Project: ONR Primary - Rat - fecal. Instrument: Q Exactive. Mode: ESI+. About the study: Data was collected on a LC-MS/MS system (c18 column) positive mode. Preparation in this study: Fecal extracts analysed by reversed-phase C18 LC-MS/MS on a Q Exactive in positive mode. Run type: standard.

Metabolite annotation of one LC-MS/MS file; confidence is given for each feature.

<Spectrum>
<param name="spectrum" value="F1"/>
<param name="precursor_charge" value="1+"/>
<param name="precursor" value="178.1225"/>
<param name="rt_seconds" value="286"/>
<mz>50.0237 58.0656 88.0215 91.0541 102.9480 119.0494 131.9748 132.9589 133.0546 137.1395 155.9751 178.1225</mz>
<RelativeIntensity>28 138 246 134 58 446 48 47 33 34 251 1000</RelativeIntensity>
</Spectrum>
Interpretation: Ion formula C11H16NO+; adduct and structure open. Confidence 1.00.
Chance of each structure for C11H16NO [M]+: trimethyl(phenacyl)azanium, C[N+](C)(C)CC(=O)c1ccccc1: 23% | (3-formylphenyl)methyl-trimethylazanium, C[N+](C)(C)Cc1cccc(C=O)c1: 18% | (2-formylphenyl)methyl-trimethylazanium, C[N+](C)(C)Cc1ccccc1C=O: 17% | (4-formylphenyl)methyl-trimethylazanium, C[N+](C)(C)Cc1ccc(C=O)cc1: 4% | other: 38%

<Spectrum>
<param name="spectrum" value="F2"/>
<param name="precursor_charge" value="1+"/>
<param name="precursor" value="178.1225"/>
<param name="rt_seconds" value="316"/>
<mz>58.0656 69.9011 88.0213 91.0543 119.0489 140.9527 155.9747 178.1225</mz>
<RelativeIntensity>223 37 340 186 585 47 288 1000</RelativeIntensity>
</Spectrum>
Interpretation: Ion formula C11H16NO+; adduct and structure open. Confidence 1.00.
Chance of each structure for C11H16NO [M]+: trimethyl(phenacyl)azanium, C[N+](C)(C)CC(=O)c1ccccc1: 23% | (3-formylphenyl)methyl-trimethylazanium, C[N+](C)(C)Cc1cccc(C=O)c1: 18% | (2-formylphenyl)methyl-trimethylazanium, C[N+](C)(C)Cc1ccccc1C=O: 17% | (4-formylphenyl)methyl-trimethylazanium, C[N+](C)(C)Cc1ccc(C=O)cc1: 4% | other: 38%

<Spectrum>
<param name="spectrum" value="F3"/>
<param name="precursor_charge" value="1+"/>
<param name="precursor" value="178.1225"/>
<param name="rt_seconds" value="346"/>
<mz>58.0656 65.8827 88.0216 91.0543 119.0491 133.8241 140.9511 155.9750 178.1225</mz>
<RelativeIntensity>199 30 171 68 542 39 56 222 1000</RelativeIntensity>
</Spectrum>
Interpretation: Ion formula C11H16NO+; adduct and structure open. Confidence 1.00.
Chance of each structure for C11H16NO [M]+: trimethyl(phenacyl)azanium, C[N+](C)(C)CC(=O)c1ccccc1: 23% | (3-formylphenyl)methyl-trimethylazanium, C[N+](C)(C)Cc1cccc(C=O)c1: 18% | (2-formylphenyl)methyl-trimethylazanium, C[N+](C)(C)Cc1ccccc1C=O: 17% | (4-formylphenyl)methyl-trimethylazanium, C[N+](C)(C)Cc1ccc(C=O)cc1: 4% | other: 38%

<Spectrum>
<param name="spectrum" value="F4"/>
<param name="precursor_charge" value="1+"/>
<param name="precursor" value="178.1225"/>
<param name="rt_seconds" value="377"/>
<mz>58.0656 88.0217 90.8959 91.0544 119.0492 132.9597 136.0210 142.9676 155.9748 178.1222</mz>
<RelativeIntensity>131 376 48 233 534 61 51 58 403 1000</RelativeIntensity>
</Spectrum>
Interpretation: Ion formula C11H16NO+; adduct and structure open. Confidence 1.00.
Chance of each structure for C11H16NO [M]+: trimethyl(phenacyl)azanium, C[N+](C)(C)CC(=O)c1ccccc1: 23% | (3-formylphenyl)methyl-trimethylazanium, C[N+](C)(C)Cc1cccc(C=O)c1: 18% | (2-formylphenyl)methyl-trimethylazanium, C[N+](C)(C)Cc1ccccc1C=O: 17% | (4-formylphenyl)methyl-trimethylazanium, C[N+](C)(C)Cc1ccc(C=O)cc1: 4% | other: 38%

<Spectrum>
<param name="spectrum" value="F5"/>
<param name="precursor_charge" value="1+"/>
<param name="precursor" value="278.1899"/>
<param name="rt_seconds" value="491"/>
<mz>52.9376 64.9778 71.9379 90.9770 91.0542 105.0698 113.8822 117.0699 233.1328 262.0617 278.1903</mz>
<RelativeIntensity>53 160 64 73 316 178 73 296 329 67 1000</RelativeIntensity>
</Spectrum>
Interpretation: Ion formula C20H24N+; adduct and structure open. Confidence 1.00.

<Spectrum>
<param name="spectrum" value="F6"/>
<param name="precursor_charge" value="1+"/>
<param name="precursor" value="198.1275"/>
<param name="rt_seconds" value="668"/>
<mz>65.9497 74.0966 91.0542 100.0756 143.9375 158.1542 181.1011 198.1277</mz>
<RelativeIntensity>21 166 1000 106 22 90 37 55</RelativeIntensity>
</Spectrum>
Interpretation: Ion formula C14H16N+; adduct and structure open. Confidence 1.00.

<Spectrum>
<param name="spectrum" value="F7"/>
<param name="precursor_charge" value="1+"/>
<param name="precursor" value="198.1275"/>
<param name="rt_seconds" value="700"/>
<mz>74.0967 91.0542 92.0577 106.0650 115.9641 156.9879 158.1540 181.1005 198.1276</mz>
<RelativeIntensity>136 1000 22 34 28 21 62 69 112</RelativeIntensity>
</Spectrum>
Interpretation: Ion formula C14H16N+; adduct and structure open. Confidence 1.00.
